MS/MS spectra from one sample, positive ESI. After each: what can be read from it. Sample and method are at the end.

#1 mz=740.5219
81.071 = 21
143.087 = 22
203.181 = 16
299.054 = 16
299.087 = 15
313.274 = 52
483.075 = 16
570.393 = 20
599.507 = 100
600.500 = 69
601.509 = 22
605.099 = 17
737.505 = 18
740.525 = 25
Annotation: phosphatidylethanolamine; PE 36:4; C41H74NO8P; [M+H]+. tR 13.0 min.
Fragment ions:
- 740.525 C41H75NO8P+ precursor
- 600.500 C38H66NO4+
- 599.507 C39H67O4+
- 570.393 C31H57NO6P+
- 313.274 C19H37O3+
- 203.181 C15H23+
- 81.071 C6H9+

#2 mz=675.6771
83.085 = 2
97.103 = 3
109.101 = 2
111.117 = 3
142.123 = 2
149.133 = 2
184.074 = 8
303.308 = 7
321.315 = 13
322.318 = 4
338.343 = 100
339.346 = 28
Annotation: The ion is C44H87N2O2+. Class: Fatty Acyls. tR 11.4 min.
Fragment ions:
- 338.343 C22H44NO+
- 321.315 C22H41O+

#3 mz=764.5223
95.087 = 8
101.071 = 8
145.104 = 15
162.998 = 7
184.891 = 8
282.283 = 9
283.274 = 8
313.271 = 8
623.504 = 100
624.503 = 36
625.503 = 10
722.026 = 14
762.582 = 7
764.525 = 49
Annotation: PE 38:6, C43H74NO8P, [M+H]+; phosphatidylethanolamine by its class-specific fragments. tR 12.6 min.
Fragment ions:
- 764.525 C43H75NO8P+ precursor
- 624.503 C40H66NO4+

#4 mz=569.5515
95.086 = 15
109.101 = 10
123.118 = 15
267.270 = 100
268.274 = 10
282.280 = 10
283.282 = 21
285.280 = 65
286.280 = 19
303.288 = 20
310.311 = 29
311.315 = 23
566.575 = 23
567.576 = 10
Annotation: The ion is C36H73O4+. tR 11.1 min.
Fragment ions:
- 285.280 C18H37O2+
- 267.270 C18H35O+
- 123.118 C9H15+
- 109.101 C8H13+
- 95.086 C7H11+

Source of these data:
Acquired on: maXis 4G
Run type: blank
Project: Nobel twin study blood plasma
Accession: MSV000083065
